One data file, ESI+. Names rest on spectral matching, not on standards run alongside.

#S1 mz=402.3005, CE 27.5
69.0706[37] = C5H9+, 70.0660[28], 79.0549[45] = C6H7+, 81.0707[100] = C6H9+, 84.9221[21], 88.0761[51], 91.0548[25] = C7H7+, 93.0703[54] = C7H9+, 95.0860[54] = C7H11+, 105.0702[78] = C8H9+, 107.0859[75] = C8H11+, 117.0703[47] = C9H9+, 119.0859[57] = C9H11+, 121.1014[44] = C9H13+, 131.0856[38] = C10H11+, 132.1016[51], 133.1006[24] = C10H13+, 143.0853[21] = C11H11+, 145.1008[43] = C11H13+, 150.1123[62] = C6H16NO3+, 157.8607[21], 159.1166[60] = C12H15+, 161.1328[24] = C12H17+, 163.1484[39] = C12H19+, 205.1223[37] = C13H17O2+ (C12H23NO lost), 367.2623[46], 367.7723[21], 384.2562[24]
ID: Composition C25H40NO3+; not identified further.

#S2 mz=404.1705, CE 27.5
70.0660[45] = C4H8N+, 94.0656[3] = C6H8N+, 96.0814[5] = C6H10N+, 114.0918[57] = C6H12NO+, 119.0496[3] = C8H7O+, 123.0444[36] = C7H7O2+, 147.0442[9] = C9H7O2+, 149.0595[3] = C9H9O2+, 151.0389[12] = C8H7O3+, 153.0547[8] = C8H9O3+, 161.0597[3] = C10H9O2+, 163.0393[8] = C9H7O3+, 165.0552[4] = C9H9O3+, 167.0706[4] = C9H11O3+, 175.0758[3] = C11H11O2+, 177.0547[7] = C10H9O3+, 178.0865[4] = C10H12NO2+, 179.0700[6] = C10H11O3+, 203.0709[4] = C12H11O3+, 205.0862[3] = C12H13O3+ (C9H13NO4 lost), 234.1125[9] = C13H16NO3+ (C8H10O4 lost), 246.1125[3] = C14H16NO3+ (C7H10O4 lost), 252.1234[29] = C13H18NO4+ (C8H8O3 lost), 264.1241[3] = C14H18NO4+ (C7H8O3 lost), 285.0756[9] = C16H13O5+ (C5H13NO2 lost), 368.1484[3], 386.1585[9], 404.1706[100] = C21H26NO7+ (precursor)
ID: Likely formula C21H25NO7 ([M+H]+, ion C21H26NO7+).

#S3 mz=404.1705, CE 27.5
70.0660[37] = C4H8N+, 82.0659[3] = C5H8N+, 94.0659[5] = C6H8N+, 96.0814[3] = C6H10N+, 114.0919[41] = C6H12NO+, 123.0444[27] = C7H7O2+, 147.0441[6] = C9H7O2+, 151.0392[12] = C8H7O3+, 153.0549[16] = C8H9O3+, 161.0605[5] = C10H9O2+, 163.0391[8] = C9H7O3+, 165.0552[4] = C9H9O3+, 167.0704[3] = C9H11O3+, 175.0756[6] = C11H11O2+, 177.0549[10] = C10H9O3+, 179.0704[10] = C10H11O3+, 187.0757[3] = C12H11O2+, 193.0868[4] = C11H13O3+, 203.0710[8] = C12H11O3+, 205.0859[5] = C12H13O3+ (C9H13NO4 lost), 221.0819[3] = C12H13O4+ (C9H13NO3 lost), 234.1129[11] = C13H16NO3+ (C8H10O4 lost), 246.1136[3] = C14H16NO3+ (C7H10O4 lost), 252.1235[69] = C13H18NO4+ (C8H8O3 lost), 264.1238[4] = C14H18NO4+ (C7H8O3 lost), 285.0766[7] = C16H13O5+ (C5H13NO2 lost), 386.1597[6] = C21H24NO6+ (H2O lost), 404.1713[100] = C21H26NO7+ (precursor)
ID: Likely formula C21H25NO7 ([M+H]+, ion C21H26NO7+).

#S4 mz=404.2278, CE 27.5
70.0661[25], 79.0548[8] = C6H7+, 81.0706[8] = C6H9+, 85.0290[25] = C4H5O2+, 91.0547[17] = C7H7+, 93.0703[11] = C7H9+, 105.0704[25] = C8H9+, 107.0863[22] = C8H11+, 109.0649[9] = C7H9O+, 119.0859[23] = C9H11+, 121.1016[21] = C9H13+, 123.0442[16] = C7H7O2+, 123.1171[17] = C9H15+, 131.0856[15] = C10H11+, 135.0810[26] = C9H11O+, 137.0597[10] = C8H9O2+, 143.0855[9] = C11H11+, 147.0805[18] = C10H11O+, 147.1168[19] = C11H15+, 149.0962[20] = C10H13O+, 156.0939[21] = C12H12+•, 161.1321[8] = C12H17+, 171.1169[36] = C13H15+, 177.0546[11] = C10H9O3+, 178.0868[8] = C10H12NO2+, 189.1274[33] = C13H17O+, 207.1382[100] = C13H19O2+ (C6H15NO6 lost), 386.1577[10]
ID: Composition C19H34NO8+; not identified further. Class: Prenol lipids.

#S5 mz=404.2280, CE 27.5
79.0549[3], 83.0498[3], 85.0291[4], 105.0704[4], 107.0495[3], 121.1017[6] = C9H13+, 123.0444[3], 123.0808[100] = C8H11O+, 151.1118[6] = C10H15O+, 163.0751[4] = C10H11O2+, 167.0706[21] = C9H11O3+, 181.1226[7] = C11H17O2+, 193.0861[4] = C11H13O3+, 207.1389[5] = C13H19O2+ (C6H15NO6 lost), 225.1482[12] = C13H21O3+ (C6H13NO5 lost)
ID: Likely formula C19H30O8 ([M+NH4]+, ion C19H34NO8+).
Structure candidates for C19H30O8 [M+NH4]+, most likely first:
CC1=CC(=O)CC(C)(C)C1C1OC1C(C)OC1OC(CO)C(O)C(O)C1O (in silico) 0.07
CC(=O)CCC1=C(C)C(=O)C(OC2OC(CO)C(O)C(O)C2O)CC1(C)C 0.06
none of these 0.87

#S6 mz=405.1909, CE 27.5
69.0708[5] = C5H9+, 79.0549[7], 81.0704[5], 91.0547[7], 93.0704[5], 95.0497[9] = C6H7O+, 103.0546[4], 105.0703[9] = C8H9+, 107.0496[29] = C7H7O+, 121.0651[5] = C8H9O+, 123.0445[11] = C7H7O2+, 131.0856[4], 135.0806[7] = C9H11O+, 137.0599[9] = C8H9O2+, 145.1016[8] = C11H13+, 155.0705[4] = C8H11O3+ (*c1cc(OC)c(O)c(OC)c1), 158.0727[5], 163.0755[7] = C10H11O2+, 167.0705[100] = C9H11O3+, 173.0963[10] = C12H13O+, 181.0497[23] = C9H9O4+, 181.0858[12] = C10H13O3+, 183.0650[4] = C9H11O4+, 195.1019[13] = C11H15O3+, 201.0910[19] = C13H13O2+, 219.1015[21] = C13H15O3+ (C9H14O4 lost), 233.1169[10] = C14H17O3+ (C8H12O4 lost), 251.1282[35] = C14H19O4+ (*C1OC(c2cc(OC)c(O)c(OC)c2)C(C)C1C)
ID: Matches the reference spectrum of Fragransin B2. Formula C22H28O7, ion [M+H]+, structure COc1cc(C2OC(c3cc(OC)c(O)c(OC)c3)C(C)C2C)cc(OC)c1O. No standard was run, so an isomer is possible. Belongs to Lignans, neolignans and related compounds > Furanoid lignans. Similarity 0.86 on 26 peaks.

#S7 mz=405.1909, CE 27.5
78.0471[5], 79.0550[5] = C6H7+, 103.0548[6] = C8H7+, 105.0704[6] = C8H9+, 107.0497[7] = C7H7O+, 123.0444[9] = C7H7O2+, 124.0523[4], 131.0493[9] = C9H7O+, 133.0650[7] = C9H9O+, 137.0599[5] = C8H9O2+, 151.0754[4], 161.0602[7] = C10H9O2+, 163.0755[16] = C10H11O2+, 167.0705[100] = C9H11O3+, 181.0860[4] = C10H13O3+, 193.0862[19] = C11H13O3+
ID: Composition C22H29O7+; not identified further.

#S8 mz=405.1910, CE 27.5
78.0472[4], 79.0550[5] = C6H7+, 103.0548[6] = C8H7+, 105.0704[7] = C8H9+, 107.0497[8] = C7H7O+, 115.0547[3], 123.0444[8] = C7H7O2+, 124.0522[4], 131.0495[8] = C9H7O+, 133.0650[7] = C9H9O+, 137.0599[3], 151.0755[4], 161.0598[7] = C10H9O2+, 163.0756[16] = C10H11O2+, 167.0705[100] = C9H11O3+, 181.0862[4] = C10H13O3+, 193.0862[20] = C11H13O3+, 355.1544[4] = C21H23O5+ (CH6O2 lost)
ID: Composition C22H29O7+; not identified further.

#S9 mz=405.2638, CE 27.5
55.0552[31] = C4H7+, 67.0551[64] = C5H7+, 69.0344[33] = C4H5O+, 69.0707[26] = C5H9+, 79.0550[59] = C6H7+, 81.0342[28] = C5H5O+, 81.0706[74] = C6H9+, 91.0549[63] = C7H7+, 93.0705[60] = C7H9+, 95.0861[51] = C7H11+, 105.0704[69] = C8H9+, 107.0860[39] = C8H11+, 109.1016[22] = C8H13+, 117.0704[32] = C9H9+, 119.0859[53] = C9H11+, 121.1014[26] = C9H13+, 129.0701[28] = C10H9+, 131.0857[54] = C10H11+, 133.1013[37] = C10H13+, 135.1169[21] = C10H15+, 143.0857[23] = C11H11+, 145.1012[39] = C11H13+, 147.1169[28] = C11H15+, 159.1170[36] = C12H15+, 173.1326[23] = C13H17+, 369.2424[51] = C24H33O3+ (2 H2O lost), 387.2534[54] = C24H35O4+ (H2O lost), 405.2654[100] = C24H37O5+ (precursor)
ID: Composition C24H37O5+; not identified further.

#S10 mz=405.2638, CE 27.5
55.0552[28] = C4H7+, 67.0551[63] = C5H7+, 69.0707[36] = C5H9+, 79.0550[53] = C6H7+, 81.0706[93] = C6H9+, 91.0549[82] = C7H7+, 93.0705[83] = C7H9+, 95.0862[84] = C7H11+, 105.0704[100] = C8H9+, 107.0860[80] = C8H11+, 109.1016[52] = C8H13+, 117.0702[30] = C9H9+, 119.0859[78] = C9H11+, 121.1015[51] = C9H13+, 131.0858[58] = C10H11+, 133.1015[73] = C10H13+, 135.1169[30] = C10H15+, 143.0856[33] = C11H11+, 145.1014[62] = C11H13+, 147.1170[48] = C11H15+, 157.1015[32] = C12H13+, 159.1170[57] = C12H15+, 161.1328[29] = C12H17+, 173.1329[32] = C13H17+, 201.1641[47] = C15H21+, 203.1799[32] = C15H23+, 369.2421[32], 405.2672[52] = C24H37O5+ (precursor)
ID: Composition C24H37O5+; not identified further.

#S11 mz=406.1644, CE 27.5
56.0504[7] = C3H6N+, 57.0344[5] = C3H5O+, 58.9959[13] = C2H3S+, 76.0224[23] = C2H6NS+, 81.0707[21] = C6H9+, 84.0451[28] = C4H6NO+, 86.9908[6] = C3H3OS+, 87.0269[6] = C4H7S+, 95.0860[5] = C7H11+, 98.0971[11] = C6H12N+, 99.0809[5] = C6H11O+, 102.0552[6] = C4H8NO2+, 112.0397[4] = C5H6NO2+, 113.0427[5] = C6H9S+, 116.0170[27] = C4H6NOS+, 130.0500[8] = C5H8NO3+, 130.0688[4] = C6H12NS+, 144.0116[9] = C5H6NO2S+, 156.0844[21] = C8H14NS+, 156.1022[11] = C8H14NO2+, 157.0685[9] = C8H13OS+, 162.0222[26] = C5H8NO3S+, 174.0951[15] = C8H16NOS+, 179.0489[12], 216.0692[7] = C9H14NO3S+ (C7H14N2O4 lost), 259.1115[100] = C11H19N2O3S+ (C5H9NO4 lost), 313.1224[5] = C14H21N2O4S+ (C2H7NO3 lost), 331.1328[5] = C14H23N2O5S+ (C2H5NO2 lost)
ID: Likely formula C16H27N3O7S ([M+H]+, ion C16H28N3O7S+). Class: Carboxylic acids and derivatives.
Structure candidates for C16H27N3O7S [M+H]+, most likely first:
CCCC(CC=O)SCC(NC(=O)CCC(N)C(=O)O)C(=O)NCC(=O)O 0.30
none of these 0.70

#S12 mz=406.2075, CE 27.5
69.0343[8] = C4H5O+, 70.0660[9] = C4H8N+, 81.0340[3], 85.0291[17] = C4H5O2+, 85.0655[4], 94.0658[4] = C6H8N+, 96.0814[30] = C6H10N+, 97.0290[6] = C5H5O2+, 112.0761[11] = C6H10NO+, 114.0918[100] = C6H12NO+, 127.0391[4] = C6H7O3+, 142.0864[22] = C7H12NO2+, 158.0821[4] = C7H12NO3+, 160.0971[65] = C7H14NO3+, 268.1186[4], 286.1291[6] = C13H20NO6+ (C5H12O3 lost), 304.1387[14], 322.1491[6], 388.1991[4], 406.2078[65] = C18H32NO9+ (precursor)
ID: Best ion formula, uncertain: C18H32NO9+.

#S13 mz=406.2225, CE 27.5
70.0660[17] = C4H8N+, 79.0551[4], 81.0707[5] = C6H9+, 82.0658[5] = C5H8N+, 84.0816[5] = C5H10N+, 93.0703[4] = C7H9+, 100.0763[51] = C5H10NO+, 105.0704[6] = C8H9+, 119.0859[4] = C9H11+, 128.0709[100] = C6H10NO2+, 159.1167[4], 346.2014[10] = C20H28NO4+ (C2H4O2 lost), 360.2168[9] = C21H30NO4+ (CH2O2 lost), 406.2227[47] = C22H32NO6+ (precursor)
ID: Likely formula C22H31NO6 ([M+H]+, ion C22H32NO6+). Class: Prenol lipids.
Structure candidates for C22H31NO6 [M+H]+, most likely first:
C=C1CCC(OC(C)=O)C2(C)CCC3C(CN4CCCC4C(=O)O)C(=O)OC3C12 (in silico) 0.07
C=CC1(C)CC(OC(C)=O)C2C(CN3CCCC3C(=O)O)C(=O)OC2C1C(=C)C (in silico) 0.03
none of these 0.90

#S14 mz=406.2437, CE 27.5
55.0552[20] = C4H7+, 69.0344[4], 79.0548[3], 81.0705[3], 83.0498[20] = C5H7O+, 83.0863[20] = C6H11+, 85.0291[7] = C4H5O2+, 93.0703[5] = C7H9+, 95.0495[5] = C6H7O+, 97.0654[4] = C6H9O+, 105.0702[3], 107.0858[9] = C8H11+, 109.0651[3], 109.1015[12] = C8H13+, 111.0810[5] = C7H11O+, 121.1018[5] = C9H13+, 125.0965[7] = C8H13O+, 133.1014[6] = C10H13+, 135.0805[10] = C9H11O+, 149.1325[4], 151.1119[31] = C10H15O+, 167.1433[30] = C11H19O+, 191.1430[5] = C13H19O+, 209.1538[100] = C13H21O2+ (C6H15NO6 lost), 371.2054[4]
ID: Likely formula C19H32O8 ([M+NH4]+, ion C19H36NO8+).

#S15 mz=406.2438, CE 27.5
55.0551[24] = C4H7+, 69.0342[14] = C4H5O+, 81.0706[10] = C6H9+, 83.0499[54] = C5H7O+, 83.0862[17] = C6H11+, 85.0292[25] = C4H5O2+, 91.0548[9] = C7H7+, 93.0704[18] = C7H9+, 95.0863[15] = C7H11+, 97.0290[11] = C5H5O2+, 97.1016[15] = C7H13+, 107.0860[61] = C8H11+, 109.0650[11] = C7H9O+, 111.0809[44] = C7H11O+, 113.0600[10] = C6H9O2+, 121.1016[21] = C9H13+, 125.0964[13] = C8H13O+, 127.0757[22] = C7H11O2+, 133.1016[38] = C10H13+, 135.1171[36] = C10H15+, 137.0601[9] = C8H9O2+, 149.1328[9] = C11H17+, 151.1122[17] = C10H15O+, 153.0911[82] = C9H13O2+, 173.1327[14] = C13H17+, 176.0708[15] = C10H10NO2+, 191.1431[100] = C13H19O+, 209.1539[88] = C13H21O2+ (C6H15NO6 lost)
ID: Likely formula C19H32O8 ([M+NH4]+, ion C19H36NO8+).

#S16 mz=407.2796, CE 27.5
55.0552[35] = C4H7+, 67.0551[73] = C5H7+, 69.0344[34] = C4H5O+, 69.0707[39] = C5H9+, 79.0550[48] = C6H7+, 81.0342[31] = C5H5O+, 81.0707[100] = C6H9+, 83.0864[18] = C6H11+, 91.0549[57] = C7H7+, 93.0705[69] = C7H9+, 95.0497[20] = C6H7O+, 95.0861[70] = C7H11+, 105.0704[58] = C8H9+, 107.0859[46] = C8H11+, 109.1016[28] = C8H13+, 117.0703[26] = C9H9+, 119.0858[44] = C9H11+, 121.1016[24] = C9H13+, 131.0858[41] = C10H11+, 133.1013[29] = C10H13+, 143.0857[16] = C11H11+, 145.1016[27] = C11H13+, 147.1174[19] = C11H15+, 157.1010[16] = C12H13+, 159.1172[22] = C12H15+, 161.1331[22] = C12H17+, 371.2583[37] = C24H35O3+ (2 H2O lost), 389.2708[30]
ID: Composition C24H39O5+; not identified further.

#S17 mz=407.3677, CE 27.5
67.0552[36] = C5H7+, 69.0707[33] = C5H9+, 79.0550[26] = C6H7+, 81.0707[88] = C6H9+, 83.0863[21] = C6H11+, 91.0549[24] = C7H7+, 93.0705[56] = C7H9+, 95.0862[100] = C7H11+, 105.0704[52] = C8H9+, 107.0860[67] = C8H11+, 109.1017[71] = C8H13+, 119.0859[48] = C9H11+, 121.1015[64] = C9H13+, 123.1173[26] = C9H15+, 131.0859[24] = C10H11+, 133.1014[34] = C10H13+, 135.1171[31] = C10H15+, 145.1014[31] = C11H13+, 147.1170[37] = C11H15+, 149.1327[50] = C11H17+, 159.1170[29] = C12H15+, 175.1485[56] = C13H19+, 187.1483[19] = C14H19+, 189.1639[25] = C14H21+, 201.1640[30] = C15H21+, 203.1798[24] = C15H23+, 205.1955[35] = C15H25+, 407.3681[97] = C30H47+ (precursor)
ID: Composition C30H47+; not identified further.

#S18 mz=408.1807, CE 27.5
91.0549[8] = C7H7+, 105.0339[14] = C7H5O+, 107.0496[19] = C7H7O+, 115.0546[19] = C9H7+, 137.0596[11] = C8H9O2+, 143.0494[41] = C10H7O+, 151.0756[7] = C9H11O2+, 160.0518[9], 163.0628[5], 171.0807[7] = C12H11O+, 175.0754[22] = C11H11O2+, 178.0868[37] = C10H12NO2+, 191.0857[15] = C15H11+, 192.0930[9], 199.0756[17] = C13H11O2+, 207.0810[6] = C15H11O+, 211.0756[58] = C14H11O2+ (C10H15NO3 lost), 213.0914[12] = C14H13O2+ (C10H13NO3 lost), 219.0812[13] = C16H11O+ (C8H15NO4 lost), 220.0880[9], 229.0860[42] = C14H13O3+ (C10H13NO2 lost), 237.0911[19] = C16H13O2+ (C8H13NO3 lost), 252.1149[25] = C17H16O2+•, 341.1179[6] = C23H17O3+ (CH9NO2 lost), 373.1439[24] = C24H21O4+ (H2O + NH3 lost), 390.1702[94] = C24H24NO4+ (H2O lost), 391.1529[13], 408.1808[100] = C24H26NO5+ (precursor)
ID: Likely formula C24H25NO5 ([M+H]+, ion C24H26NO5+).
Structure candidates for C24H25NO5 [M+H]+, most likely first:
COc1cc2c(cc1O)C(Cc1ccc(Oc3cc(CO)ccc3O)cc1)NCC2 (in silico) 0.21
none of these 0.79

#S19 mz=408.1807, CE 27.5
55.0552[32] = C4H7+, 58.9959[19] = C2H3S+, 76.0225[9] = C2H6NS+, 79.0549[3], 81.0705[5] = C6H9+, 83.0863[45] = C6H11+, 84.0452[25] = C4H6NO+, 86.9906[11] = C3H3OS+, 88.0222[4] = C3H6NS+, 116.0169[62] = C4H6NOS+, 124.0760[28] = C7H10NO+, 130.0502[5] = C5H8NO3+, 142.0324[5] = C6H8NOS+, 144.0115[29] = C5H6NO2S+, 159.0840[42] = C8H15OS+, 162.0222[100] = C5H8NO3S+, 176.1108[5] = C8H18NOS+, 246.0789[3], 261.1071[6] = C14H17N2OS+ (C2H13NO6 lost), 262.1111[42] = C11H20NO4S+ (C5H10N2O3 lost), 279.1379[18] = C11H23N2O4S+ (C5H7NO3 lost), 302.1098[4], 318.1093[4], 319.1133[17], 333.1295[8], 333.1441[6], 334.1367[6], 408.1794[4] = C16H30N3O7S+ (precursor)
ID: Likely formula C16H29N3O7S ([M+H]+, ion C16H30N3O7S+). Class: Carboxylic acids and derivatives.
Structure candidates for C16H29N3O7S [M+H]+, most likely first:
CCCC(CCO)SCC(NC(=O)CCC(N)C(=O)O)C(=O)NCC(=O)O 0.30
none of these 0.70

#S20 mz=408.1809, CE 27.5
91.0547[5] = C7H7+, 105.0341[6] = C7H5O+, 106.0656[15] = C7H8N+, 115.0546[19] = C9H7+, 123.0445[8] = C7H7O2+, 137.0600[7] = C8H9O2+, 143.0493[41] = C10H7O+, 151.0757[4] = C9H11O2+, 160.0522[4], 163.0630[14] = C9H9NO2+•, 173.0597[4] = C11H9O2+, 175.0757[12] = C11H11O2+, 178.0865[100] = C10H12NO2+, 179.0865[4], 199.0756[16] = C13H11O2+, 207.0805[7] = C15H11O+, 208.0887[5], 211.0755[29] = C14H11O2+ (C10H15NO3 lost), 213.0912[15] = C14H13O2+ (C10H13NO3 lost), 235.0756[5] = C16H11O2+ (C8H15NO3 lost), 253.0866[6] = C16H13O3+ (C8H13NO2 lost), 267.1258[5], 268.1094[5], 271.0970[4] = C16H15O4+ (C8H11NO lost), 373.1442[6] = C24H21O4+ (H2O + NH3 lost), 390.1699[29] = C24H24NO4+ (H2O lost), 391.1536[8], 408.1808[56] = C24H26NO5+ (precursor)
ID: Likely formula C24H25NO5 ([M+H]+, ion C24H26NO5+).
Structure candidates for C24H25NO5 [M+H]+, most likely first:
COc1cc2c(cc1O)C(Cc1ccc(Oc3cc(CO)ccc3O)cc1)NCC2 (in silico) 0.21
none of these 0.79

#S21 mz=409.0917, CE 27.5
123.0443[5] = C7H7O2+, 147.0441[5] = C9H7O2+, 203.0341[6] = C11H7O4+, 229.0499[12] = C13H9O4+ (C9H8O4 lost), 245.0448[13] = C13H9O5+ (C9H8O3 lost), 257.0447[100] = C14H9O5+ (C8H8O3 lost), 258.0515[5], 287.0551[7] = C15H11O6+ (C7H6O2 lost), 409.0920[44] = C22H17O8+ (precursor)
ID: Likely formula C22H16O8 ([M+H]+, ion C22H17O8+). Class: Flavonoids.
Structure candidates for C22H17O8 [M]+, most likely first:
Oc1cc(O)c2cc3c4c(c(O)cc3[o+]c2c1)CC(O)C(c1ccc(O)c(O)c1)O4 0.14
none of these 0.86

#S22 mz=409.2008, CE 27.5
67.0551[22] = C5H7+, 79.0551[10] = C6H7+, 81.0707[9] = C6H9+, 91.0548[20] = C7H7+, 93.0705[21] = C7H9+, 95.0498[16] = C6H7O+, 95.0861[18] = C7H11+, 105.0703[20] = C8H9+, 107.0860[7] = C8H11+, 117.0700[11] = C9H9+, 119.0858[16] = C9H11+, 121.0654[8] = C8H9O+, 121.1017[10] = C9H13+, 128.0621[9] = C10H8+•, 129.0697[8] = C10H9+, 131.0859[11] = C10H11+, 143.0858[9] = C11H11+, 145.1014[11] = C11H13+, 155.0855[11] = C12H11+, 157.1013[10] = C12H13+, 161.0964[9] = C11H13O+, 169.1017[9] = C13H13+, 181.1010[9] = C14H13+, 193.1017[9] = C15H13+, 349.1433[9] = C22H21O4+ (C3H8O lost), 367.1539[29] = C22H23O5+ (C3H6 lost), 391.1910[14] = C25H27O4+ (H2O lost), 409.2008[100] = C25H29O5+ (precursor)
ID: Composition C25H29O5+; not identified further.
Structure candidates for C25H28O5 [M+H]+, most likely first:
Spirohexenolide A, CC1=CC2(C)C=C(C)C(C)CC23OC(=O)C(=C2C=CC(=CC(O)CC=C1)CO2)C3=O 0.16
Emervaridone C, CC12C=C3C(=O)OCC34C3(CCC5C(C)(C)C(=O)C=CC5(C)C3C(C1=O)C41CO1)C2 0.03
Emervaridione, C=C1C2C(=O)C3(C)C=C4C(=O)OCC14C1(CCC4C(C)(C)C(=O)C=CC4(C)C21O)C3 0.03
none of these 0.78

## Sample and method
Study organism: Laurus nobilis
Mass spectrometer: Q Exactive
Dataset: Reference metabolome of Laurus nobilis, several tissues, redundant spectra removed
